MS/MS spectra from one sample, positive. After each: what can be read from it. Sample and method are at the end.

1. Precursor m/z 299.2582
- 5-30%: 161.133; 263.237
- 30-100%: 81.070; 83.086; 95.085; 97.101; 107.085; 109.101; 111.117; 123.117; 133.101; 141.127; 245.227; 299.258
Ion formula C18H35O3+; adduct and structure open. (p = 1.00). Elutes at 5.9 min.
Peaks:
- m/z 81.070 C6H9+
- m/z 83.086 C6H11+
- m/z 95.085 C7H11+
- m/z 97.101 C7H13+
- m/z 107.085 C8H11+
- m/z 109.101 C8H13+
- m/z 111.117 C8H15+
- m/z 123.117 C9H15+
- m/z 133.101 C10H13+
- m/z 141.127 C9H17O+
- m/z 161.133 C12H17+
- m/z 245.227 C18H29+
- m/z 263.237 C18H31O+
- m/z 299.258 precursor

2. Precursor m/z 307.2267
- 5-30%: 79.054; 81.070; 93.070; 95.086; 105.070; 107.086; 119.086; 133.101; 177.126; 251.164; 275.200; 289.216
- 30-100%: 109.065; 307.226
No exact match. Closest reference: FA 18:3;O2 ([M+H-H2O]+ 293.2111), shifted by +14.0157 (+CH2). That gives C19H31O3+. The formula is firmer than the structure. Elutes at 5.9 min.
Peaks:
- m/z 79.054 C6H7+
- m/z 81.070 C6H9+
- m/z 93.070 C7H9+
- m/z 95.086 C7H11+
- m/z 105.070 C8H9+
- m/z 107.086 C8H11+
- m/z 109.065 C7H9O+
- m/z 119.086 C9H11+
- m/z 133.101 C10H13+
- m/z 177.126 C12H17O+
- m/z 275.200 C18H27O2+
- m/z 289.216 C19H29O2+
- m/z 307.226 precursor

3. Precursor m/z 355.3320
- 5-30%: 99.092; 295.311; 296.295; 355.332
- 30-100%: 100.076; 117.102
C21H43N2O2+; most likely C21H42N2O2 as [M+H]+. No structure assigned. (p = 0.87). Elutes at 6.0 min.
Peaks:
- m/z 99.092 C5H11N2+
- m/z 100.076 C5H10NO+
- m/z 117.102 C5H13N2O+
- m/z 295.311 C19H39N2+
- m/z 296.295 C19H38NO+
- m/z 355.332 precursor
Structure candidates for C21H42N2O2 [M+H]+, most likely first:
- CCCCCCCCCCCCCCCC(=O)NCCCNC(C)=O (in silico), p=0.11
- something else, p=0.89

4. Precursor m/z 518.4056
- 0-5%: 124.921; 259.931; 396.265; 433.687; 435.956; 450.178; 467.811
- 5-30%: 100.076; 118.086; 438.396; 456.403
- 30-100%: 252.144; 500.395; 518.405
C28H56NO7+ fits the precursor and fragments; [M+H]+ of C28H55NO7. Structure not assigned. Elutes at 6.0 min.
Peaks:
- m/z 100.076 C5H10NO+
- m/z 118.086 C5H12NO2+
- m/z 252.144 C10H22NO6+
- m/z 456.403 C27H54NO4+
- m/z 500.395 C28H54NO6+
- m/z 518.405 precursor

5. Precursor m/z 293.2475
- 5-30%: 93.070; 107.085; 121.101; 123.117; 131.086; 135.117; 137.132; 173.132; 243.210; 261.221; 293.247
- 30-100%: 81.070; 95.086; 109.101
C19H33O2+; most likely C19H32O2 as [M+H]+. No structure assigned. (p = 0.93). Elutes at 6.1 min.
Peaks:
- m/z 81.070 C6H9+
- m/z 93.070 C7H9+
- m/z 95.086 C7H11+
- m/z 107.085 C8H11+
- m/z 109.101 C8H13+
- m/z 121.101 C9H13+
- m/z 123.117 C9H15+
- m/z 131.086 C10H11+
- m/z 135.117 C10H15+
- m/z 137.132 C10H17+
- m/z 243.210 C18H27+
- m/z 261.221 C18H29O+
- m/z 293.247 precursor

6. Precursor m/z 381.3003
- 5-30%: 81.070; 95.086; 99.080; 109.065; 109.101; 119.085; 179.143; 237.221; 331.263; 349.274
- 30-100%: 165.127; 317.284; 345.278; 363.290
Ion formula C23H41O4+; adduct and structure open. (p = 0.99). Elutes at 6.2 min.
Peaks:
- m/z 81.070 C6H9+
- m/z 95.086 C7H11+
- m/z 99.080 C6H11O+
- m/z 109.065 C7H9O+
- m/z 109.101 C8H13+
- m/z 119.085 C9H11+
- m/z 165.127 C11H17O+
- m/z 179.143 C12H19O+
- m/z 237.221 C16H29O+
- m/z 317.284 C22H37O+
- m/z 331.263 C22H35O2+
- m/z 345.278 C23H37O2+
- m/z 349.274 C22H37O3+
- m/z 363.290 C23H39O3+

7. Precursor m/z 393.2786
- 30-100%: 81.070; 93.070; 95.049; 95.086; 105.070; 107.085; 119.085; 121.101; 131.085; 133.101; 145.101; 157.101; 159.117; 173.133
C27H37O2+; most likely C27H36O2 as [M+H]+. No structure assigned. (p = 0.75). Elutes at 6.2 min.
Peaks:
- m/z 81.070 C6H9+
- m/z 93.070 C7H9+
- m/z 95.049 C6H7O+
- m/z 95.086 C7H11+
- m/z 105.070 C8H9+
- m/z 107.085 C8H11+
- m/z 119.085 C9H11+
- m/z 121.101 C9H13+
- m/z 131.085 C10H11+
- m/z 133.101 C10H13+
- m/z 145.101 C11H13+
- m/z 157.101 C12H13+
- m/z 159.117 C12H15+
- m/z 173.133 C13H17+
Structure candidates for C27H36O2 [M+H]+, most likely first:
- 3-hydroxy-10'-apo-alpha-carotenal, CC(C=CC=O)=CC=CC=C(C)C=CC=C(C)C=CC1C(C)=CC(O)CC1(C)C, p=0.37
- something else, p=0.63

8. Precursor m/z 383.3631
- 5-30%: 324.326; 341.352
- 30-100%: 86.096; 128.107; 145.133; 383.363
C23H47N2O2+; most likely C23H46N2O2 as [M+H]+. No structure assigned. (p = 0.99). Elutes at 6.2 min.
Peaks:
- m/z 86.096 C5H12N+
- m/z 128.107 C7H14NO+
- m/z 145.133 C7H17N2O+
- m/z 324.326 C21H42NO+
- m/z 341.352 C21H45N2O+
- m/z 383.363 precursor
Structure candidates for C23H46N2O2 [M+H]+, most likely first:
- CCCCCCCCCCCCCCCC(=O)NCCCCCNC(C)=O (in silico), p=0.19
- something else, p=0.81

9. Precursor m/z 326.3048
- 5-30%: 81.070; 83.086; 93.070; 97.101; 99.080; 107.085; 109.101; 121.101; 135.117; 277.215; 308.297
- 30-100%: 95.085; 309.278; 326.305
Ion formula C20H40NO2+; adduct and structure open. (p = 1.00). Elutes at 6.3 min.
Peaks:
- m/z 81.070 C6H9+
- m/z 83.086 C6H11+
- m/z 93.070 C7H9+
- m/z 95.085 C7H11+
- m/z 97.101 C7H13+
- m/z 99.080 C6H11O+
- m/z 107.085 C8H11+
- m/z 109.101 C8H13+
- m/z 121.101 C9H13+
- m/z 135.117 C10H15+
- m/z 309.278 C20H37O2+
- m/z 326.305 precursor

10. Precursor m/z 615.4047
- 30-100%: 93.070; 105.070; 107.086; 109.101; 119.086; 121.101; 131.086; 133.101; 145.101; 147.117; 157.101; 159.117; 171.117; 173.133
Ion formula C40H55O5+; adduct and structure open. (p = 0.98). Elutes at 6.4 min.
Peaks:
- m/z 93.070 C7H9+
- m/z 105.070 C8H9+
- m/z 107.086 C8H11+
- m/z 109.101 C8H13+
- m/z 119.086 C9H11+
- m/z 121.101 C9H13+
- m/z 131.086 C10H11+
- m/z 133.101 C10H13+
- m/z 145.101 C11H13+
- m/z 147.117 C11H15+
- m/z 157.101 C12H13+
- m/z 159.117 C12H15+
- m/z 171.117 C13H15+
- m/z 173.133 C13H17+

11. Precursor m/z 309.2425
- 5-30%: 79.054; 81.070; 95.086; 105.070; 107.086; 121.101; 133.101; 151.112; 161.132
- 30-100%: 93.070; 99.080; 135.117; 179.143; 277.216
Ion formula C19H33O3+; adduct and structure open. May be an in-source fragment. (p = 1.00). Elutes at 6.4 min.
Peaks:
- m/z 79.054 C6H7+
- m/z 81.070 C6H9+
- m/z 93.070 C7H9+
- m/z 95.086 C7H11+
- m/z 99.080 C6H11O+
- m/z 105.070 C8H9+
- m/z 107.086 C8H11+
- m/z 121.101 C9H13+
- m/z 133.101 C10H13+
- m/z 135.117 C10H15+
- m/z 151.112 C10H15O+
- m/z 161.132 C12H17+
- m/z 179.143 C12H19O+
- m/z 277.216 C18H29O2+

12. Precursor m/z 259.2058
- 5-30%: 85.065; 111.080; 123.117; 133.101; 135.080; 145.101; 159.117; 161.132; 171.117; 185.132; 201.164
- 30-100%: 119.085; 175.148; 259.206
Ion formula C18H27O+; adduct and structure open. (p = 1.00). Elutes at 6.5 min.
Peaks:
- m/z 85.065 C5H9O+
- m/z 111.080 C7H11O+
- m/z 119.085 C9H11+
- m/z 123.117 C9H15+
- m/z 133.101 C10H13+
- m/z 135.080 C9H11O+
- m/z 145.101 C11H13+
- m/z 159.117 C12H15+
- m/z 161.132 C12H17+
- m/z 171.117 C13H15+
- m/z 175.148 C13H19+
- m/z 185.132 C14H17+
- m/z 201.164 C15H21+
- m/z 259.206 precursor

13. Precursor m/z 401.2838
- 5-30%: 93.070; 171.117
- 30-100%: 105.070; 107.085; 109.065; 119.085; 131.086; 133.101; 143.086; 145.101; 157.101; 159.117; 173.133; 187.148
The ion is best explained as C29H37O+. Elutes at 6.5 min.
Peaks:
- m/z 93.070 C7H9+
- m/z 105.070 C8H9+
- m/z 107.085 C8H11+
- m/z 109.065 C7H9O+
- m/z 119.085 C9H11+
- m/z 131.086 C10H11+
- m/z 133.101 C10H13+
- m/z 143.086 C11H11+
- m/z 145.101 C11H13+
- m/z 157.101 C12H13+
- m/z 159.117 C12H15+
- m/z 171.117 C13H15+
- m/z 173.133 C13H17+
- m/z 187.148 C14H19+

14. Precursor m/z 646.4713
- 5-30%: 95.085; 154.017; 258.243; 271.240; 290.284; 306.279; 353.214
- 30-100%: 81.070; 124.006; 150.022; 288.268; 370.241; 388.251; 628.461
Formula only (level 4): C35H67NO7S, [M+H]+. Elutes at 6.5 min.
Peaks:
- m/z 81.070 C6H9+
- m/z 95.085 C7H11+
- m/z 124.006 C2H6NO3S+
- m/z 150.022 C4H8NO3S+
- m/z 154.017 C3H8NO4S+
- m/z 258.243 C15H32NO2+
- m/z 288.268 C20H34N+
- m/z 290.284 C20H36N+
- m/z 306.279 C20H36NO+
- m/z 353.214 C20H33O3S+
- m/z 370.241 C20H36NO3S+
- m/z 388.251 C20H38NO4S+
- m/z 628.461 C35H66NO6S+

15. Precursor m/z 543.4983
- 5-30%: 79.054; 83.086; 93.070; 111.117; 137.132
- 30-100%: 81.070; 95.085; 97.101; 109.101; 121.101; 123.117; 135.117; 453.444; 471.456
C33H67O5+; most likely C33H66O5 as [M+H]+. No structure assigned. (p = 0.99). Elutes at 6.5 min.
Peaks:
- m/z 79.054 C6H7+
- m/z 81.070 C6H9+
- m/z 83.086 C6H11+
- m/z 93.070 C7H9+
- m/z 95.085 C7H11+
- m/z 97.101 C7H13+
- m/z 109.101 C8H13+
- m/z 111.117 C8H15+
- m/z 121.101 C9H13+
- m/z 123.117 C9H15+
- m/z 135.117 C10H15+
- m/z 137.132 C10H17+
- m/z 453.444 C33H57+
- m/z 471.456 C33H59O+
Structure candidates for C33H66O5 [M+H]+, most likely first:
- 2-[2,2,3,3-tetrakis(2-hydroxyethyl)cyclotricosyl]ethanol, OCCC1CCCCCCCCCCCCCCCCCCCCC(CCO)(CCO)C1(CCO)CCO, p=0.20
- cyclotritriacontane-1,1,2,2,3-pentol, OC1CCCCCCCCCCCCCCCCCCCCCCCCCCCCCCC(O)(O)C1(O)O, p=0.10
- [2,2,3,3-tetrakis(hydroxymethyl)cyclooctacosyl]methanol, OCC1CCCCCCCCCCCCCCCCCCCCCCCCCC(CO)(CO)C1(CO)CO, p=0.07
- something else, p=0.63

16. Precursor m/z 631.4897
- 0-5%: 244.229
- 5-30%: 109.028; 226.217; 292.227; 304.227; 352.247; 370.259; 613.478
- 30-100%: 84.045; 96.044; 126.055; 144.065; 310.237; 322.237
C34H67N2O8+; most likely C34H66N2O8 as [M+H]+. No structure assigned. (p = 0.86). Elutes at 6.7 min.
Peaks:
- m/z 84.045 C4H6NO+
- m/z 96.044 C5H6NO+
- m/z 109.028 C6H5O2+
- m/z 126.055 C6H8NO2+
- m/z 144.065 C6H10NO3+
- m/z 226.217 C14H28NO+
- m/z 292.227 C18H30NO2+
- m/z 304.227 C19H30NO2+
- m/z 310.237 C18H32NO3+
- m/z 322.237 C19H32NO3+
- m/z 370.259 C20H36NO5+
- m/z 613.478 C34H65N2O7+
Structure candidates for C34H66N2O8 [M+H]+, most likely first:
- CCCCCCCCCCCC(O)CC(=O)NC(C=O)C(NC(=O)CC(O)CCCCCCCCCCC)C(O)C(O)CO, p=0.15
- CCCCCCCCCCCC(O)CC(=O)NC1C(O)OC(CO)C(O)C1NC(=O)CC(O)CCCCCCCCCCC (in silico), p=0.06
- something else, p=0.79

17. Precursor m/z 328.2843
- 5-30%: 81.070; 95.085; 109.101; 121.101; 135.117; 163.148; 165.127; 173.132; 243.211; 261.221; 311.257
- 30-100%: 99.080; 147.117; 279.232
Ion formula C19H38NO3+; adduct and structure open. (p = 1.00). Elutes at 6.8 min.
Peaks:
- m/z 81.070 C6H9+
- m/z 95.085 C7H11+
- m/z 99.080 C6H11O+
- m/z 109.101 C8H13+
- m/z 121.101 C9H13+
- m/z 135.117 C10H15+
- m/z 147.117 C11H15+
- m/z 163.148 C12H19+
- m/z 165.127 C11H17O+
- m/z 173.132 C13H17+
- m/z 243.211 C18H27+
- m/z 261.221 C18H29O+
- m/z 279.232 C18H31O2+
- m/z 311.257 C19H35O3+

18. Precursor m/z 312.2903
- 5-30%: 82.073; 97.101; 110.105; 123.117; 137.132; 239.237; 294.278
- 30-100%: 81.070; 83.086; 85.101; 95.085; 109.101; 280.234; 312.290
Ion formula C19H38NO2+; adduct and structure open. (p = 0.99). Elutes at 6.8 min.
Peaks:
- m/z 81.070 C6H9+
- m/z 83.086 C6H11+
- m/z 85.101 C6H13+
- m/z 95.085 C7H11+
- m/z 97.101 C7H13+
- m/z 109.101 C8H13+
- m/z 123.117 C9H15+
- m/z 137.132 C10H17+
- m/z 239.237 C16H31O+
- m/z 294.278 C19H36NO+
- m/z 312.290 precursor

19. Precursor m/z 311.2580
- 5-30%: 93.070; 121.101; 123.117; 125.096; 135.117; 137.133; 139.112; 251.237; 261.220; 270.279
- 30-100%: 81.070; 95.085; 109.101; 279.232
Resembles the [M+H-H2O]+ spectrum of 8-hydroxy-8-(3-octyloxiran-2-yl)octanoic acid (CCCCCCCCC1OC1C(O)CCCCCCC(=O)O, m/z 297.2424); the precursor differs by +CH2. That gives C19H35O3+. The scaffold is a hypothesis. Elutes at 6.9 min.
Peaks:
- m/z 81.070 C6H9+
- m/z 93.070 C7H9+
- m/z 95.085 C7H11+
- m/z 109.101 C8H13+
- m/z 121.101 C9H13+
- m/z 123.117 C9H15+
- m/z 125.096 C8H13O+
- m/z 135.117 C10H15+
- m/z 137.133 C10H17+
- m/z 139.112 C9H15O+
- m/z 251.237 C17H31O+
- m/z 279.232 C18H31O2+

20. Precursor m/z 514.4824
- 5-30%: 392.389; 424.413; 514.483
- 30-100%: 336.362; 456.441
Tentative composition C31H64NO4+. (p = 0.89). Elutes at 6.9 min.
Peaks:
- m/z 336.362 C23H46N+
- m/z 424.413 C27H54NO2+
- m/z 456.441 C28H58NO3+
- m/z 514.483 precursor

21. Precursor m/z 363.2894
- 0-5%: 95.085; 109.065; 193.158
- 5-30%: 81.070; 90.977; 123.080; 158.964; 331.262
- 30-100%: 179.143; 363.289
Ion formula C23H39O3+; adduct and structure open. (p = 0.96). Elutes at 7.1 min.
Peaks:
- m/z 81.070 C6H9+
- m/z 95.085 C7H11+
- m/z 109.065 C7H9O+
- m/z 123.080 C8H11O+
- m/z 179.143 C12H19O+
- m/z 193.158 C13H21O+
- m/z 331.262 C22H35O2+
- m/z 363.289 precursor

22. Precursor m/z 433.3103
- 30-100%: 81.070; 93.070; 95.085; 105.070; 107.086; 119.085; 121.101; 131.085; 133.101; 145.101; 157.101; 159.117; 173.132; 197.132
Ion formula C30H41O2+; adduct and structure open. (p = 0.99). Elutes at 7.2 min.
Peaks:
- m/z 81.070 C6H9+
- m/z 93.070 C7H9+
- m/z 95.085 C7H11+
- m/z 105.070 C8H9+
- m/z 107.086 C8H11+
- m/z 119.085 C9H11+
- m/z 121.101 C9H13+
- m/z 131.085 C10H11+
- m/z 133.101 C10H13+
- m/z 145.101 C11H13+
- m/z 157.101 C12H13+
- m/z 159.117 C12H15+
- m/z 173.132 C13H17+
- m/z 197.132 C15H17+

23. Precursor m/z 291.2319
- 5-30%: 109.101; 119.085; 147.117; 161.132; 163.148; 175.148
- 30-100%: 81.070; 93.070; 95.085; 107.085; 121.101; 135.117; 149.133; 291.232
Ion formula C19H31O2+; adduct and structure open. (p = 1.00). Elutes at 7.3 min.
Peaks:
- m/z 81.070 C6H9+
- m/z 93.070 C7H9+
- m/z 95.085 C7H11+
- m/z 107.085 C8H11+
- m/z 109.101 C8H13+
- m/z 119.085 C9H11+
- m/z 121.101 C9H13+
- m/z 135.117 C10H15+
- m/z 147.117 C11H15+
- m/z 149.133 C11H17+
- m/z 161.132 C12H17+
- m/z 163.148 C12H19+
- m/z 175.148 C13H19+
- m/z 291.232 precursor

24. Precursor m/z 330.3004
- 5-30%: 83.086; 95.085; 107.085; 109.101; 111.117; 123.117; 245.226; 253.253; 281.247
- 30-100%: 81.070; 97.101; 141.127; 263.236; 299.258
Ion formula C19H40NO3+; adduct and structure open. Class: Fatty Acyls. (p = 0.98). Elutes at 7.4 min.
Peaks:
- m/z 81.070 C6H9+
- m/z 83.086 C6H11+
- m/z 95.085 C7H11+
- m/z 97.101 C7H13+
- m/z 107.085 C8H11+
- m/z 109.101 C8H13+
- m/z 111.117 C8H15+
- m/z 123.117 C9H15+
- m/z 141.127 C9H17O+
- m/z 245.226 C18H29+
- m/z 253.253 C17H33O+
- m/z 263.236 C18H31O+
- m/z 281.247 C18H33O2+
- m/z 299.258 C18H35O3+

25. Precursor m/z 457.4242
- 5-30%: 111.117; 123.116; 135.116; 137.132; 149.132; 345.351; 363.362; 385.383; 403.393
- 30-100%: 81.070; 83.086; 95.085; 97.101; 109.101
C28H57O4+; most likely C28H56O4 as [M+H]+. No structure assigned. (p = 0.91). Elutes at 7.5 min.
Peaks:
- m/z 81.070 C6H9+
- m/z 83.086 C6H11+
- m/z 95.085 C7H11+
- m/z 97.101 C7H13+
- m/z 109.101 C8H13+
- m/z 111.117 C8H15+
- m/z 123.116 C9H15+
- m/z 135.116 C10H15+
- m/z 137.132 C10H17+
- m/z 149.132 C11H17+
- m/z 345.351 C25H45+
- m/z 363.362 C25H47O+
- m/z 385.383 C28H49+
- m/z 403.393 C28H51O+
Structure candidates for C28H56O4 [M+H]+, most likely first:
- 2-[1,2,2-tris(2-hydroxyethyl)cycloicosyl]ethanol, OCCC1(CCO)CCCCCCCCCCCCCCCCCCC1(CCO)CCO, p=0.17
- [1,2,2-tris(hydroxymethyl)cyclotetracosyl]methanol, OCC1(CO)CCCCCCCCCCCCCCCCCCCCCCC1(CO)CO, p=0.04
- something else, p=0.79

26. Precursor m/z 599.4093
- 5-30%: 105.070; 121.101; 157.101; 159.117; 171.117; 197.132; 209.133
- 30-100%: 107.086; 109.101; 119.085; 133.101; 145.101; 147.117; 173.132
Level 3: related to the [M+H]+ ion of Astaxanthin, CC(C=CC=C(C)C=CC1C(C)C(=O)C(=O)CC1(C)C)=CC=CC=C(C)C=CC=C(C)C=CC1C(C)C(=O)C(=O)CC1(C)C, with +H2 (+2.0157 Da). So [M+H]+ of C40H54O4. Probably two more hydrogens (a reduced form); the site is not known. The scaffold is a hypothesis. Elutes at 7.5 min.
Peaks:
- m/z 105.070 C8H9+
- m/z 107.086 C8H11+
- m/z 109.101 C8H13+
- m/z 119.085 C9H11+
- m/z 121.101 C9H13+
- m/z 133.101 C10H13+
- m/z 145.101 C11H13+
- m/z 147.117 C11H15+
- m/z 157.101 C12H13+
- m/z 159.117 C12H15+
- m/z 171.117 C13H15+
- m/z 173.132 C13H17+
- m/z 197.132 C15H17+
- m/z 209.133 C16H17+

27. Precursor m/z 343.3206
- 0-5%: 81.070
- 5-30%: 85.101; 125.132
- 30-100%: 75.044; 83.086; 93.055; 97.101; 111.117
[M+H]+ of MG O-18:1, C21H42O3. (p = 0.99). Elutes at 7.6 min.
Peaks:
- m/z 75.044 C3H7O2+
- m/z 81.070 C6H9+
- m/z 83.086 C6H11+
- m/z 85.101 C6H13+
- m/z 93.055 C3H9O3+
- m/z 97.101 C7H13+
- m/z 111.117 C8H15+
- m/z 125.132 C9H17+

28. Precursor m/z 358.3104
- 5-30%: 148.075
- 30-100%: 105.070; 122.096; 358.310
C24H40NO+; most likely C24H39NO as [M+H]+. No structure assigned. (p = 0.96). Elutes at 7.6 min.
Peaks:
- m/z 105.070 C8H9+
- m/z 122.096 C8H12N+
- m/z 148.075 C9H10NO+
- m/z 358.310 precursor

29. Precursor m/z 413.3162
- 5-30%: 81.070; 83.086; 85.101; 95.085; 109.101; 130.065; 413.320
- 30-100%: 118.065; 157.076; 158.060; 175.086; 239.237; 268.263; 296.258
Ion formula C26H41N2O2+; adduct and structure open. (p = 1.00). Elutes at 7.6 min.
Peaks:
- m/z 81.070 C6H9+
- m/z 83.086 C6H11+
- m/z 85.101 C6H13+
- m/z 95.085 C7H11+
- m/z 109.101 C8H13+
- m/z 118.065 C8H8N+
- m/z 130.065 C9H8N+
- m/z 157.076 C10H9N2+
- m/z 158.060 C10H8NO+
- m/z 175.086 C10H11N2O+
- m/z 239.237 C16H31O+
- m/z 268.263 C17H34NO+
- m/z 296.258 C18H34NO2+
- m/z 413.320 precursor

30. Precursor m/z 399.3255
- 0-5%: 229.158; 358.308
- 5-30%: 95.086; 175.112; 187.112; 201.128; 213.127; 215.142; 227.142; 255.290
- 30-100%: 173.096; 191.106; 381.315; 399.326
C27H43O2+; most likely C27H42O2 as [M+H]+. No structure assigned. (p = 0.91). Elutes at 7.6 min.
Peaks:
- m/z 95.086 C7H11+
- m/z 173.096 C12H13O+
- m/z 175.112 C12H15O+
- m/z 187.112 C13H15O+
- m/z 191.106 C12H15O2+
- m/z 213.127 C15H17O+
- m/z 227.142 C16H19O+
- m/z 229.158 C16H21O+
- m/z 381.315 C27H41O+
- m/z 399.326 precursor
Structure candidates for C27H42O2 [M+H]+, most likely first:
- CC(C)CCCC(C)C1CCC2C3=C(CCC21C)C1(C)CCC(O)CC1=CC3=O, p=0.44
- CC1=C(C=CC2=CCCC3(C)C2CCC3C(C)CCCC(C)C)CC(O)CC1=O, p=0.06
- something else, p=0.50

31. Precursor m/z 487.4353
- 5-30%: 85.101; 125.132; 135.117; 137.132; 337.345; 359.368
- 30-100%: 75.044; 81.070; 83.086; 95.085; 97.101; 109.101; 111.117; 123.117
C29H59O5+; most likely C29H58O5 as [M+H]+. No structure assigned. (p = 0.84). Elutes at 7.7 min.
Peaks:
- m/z 75.044 C3H7O2+
- m/z 81.070 C6H9+
- m/z 83.086 C6H11+
- m/z 85.101 C6H13+
- m/z 95.085 C7H11+
- m/z 97.101 C7H13+
- m/z 109.101 C8H13+
- m/z 111.117 C8H15+
- m/z 123.117 C9H15+
- m/z 125.132 C9H17+
- m/z 135.117 C10H15+
- m/z 137.132 C10H17+
- m/z 359.368 C26H47+

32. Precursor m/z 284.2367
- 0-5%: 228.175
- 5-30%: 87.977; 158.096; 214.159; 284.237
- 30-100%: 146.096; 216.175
Ion formula C20H30N+; adduct and structure open. (p = 0.98). Elutes at 7.7 min.
Peaks:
- m/z 146.096 C10H12N+
- m/z 158.096 C11H12N+
- m/z 214.159 C15H20N+
- m/z 216.175 C15H22N+
- m/z 228.175 C16H22N+
- m/z 284.237 precursor

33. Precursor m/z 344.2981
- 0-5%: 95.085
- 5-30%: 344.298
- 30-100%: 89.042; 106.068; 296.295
C20H42NOS+; most likely C20H41NOS as [M+H]+. No structure assigned. Class: Fatty Acyls. (p = 0.99). Elutes at 7.9 min.
Peaks:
- m/z 89.042 C4H9S+
- m/z 95.085 C7H11+
- m/z 106.068 C4H12NS+
- m/z 296.295 C19H38NO+
- m/z 344.298 precursor
Structure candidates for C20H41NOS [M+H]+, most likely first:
- CCCCCCCCCCCCCCCC(=O)NCCCSC (in silico), p=0.20
- something else, p=0.80

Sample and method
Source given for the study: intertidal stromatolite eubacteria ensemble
Mass spectrometer: Q Exactive
Preparation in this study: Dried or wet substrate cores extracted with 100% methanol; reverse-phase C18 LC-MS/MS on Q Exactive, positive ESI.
Material: stromatolite substrate core
Core depth: top
Time: day 2
Method: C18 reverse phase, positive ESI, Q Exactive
Extract: methanol (100%)
Setting: Lower of pool
Study: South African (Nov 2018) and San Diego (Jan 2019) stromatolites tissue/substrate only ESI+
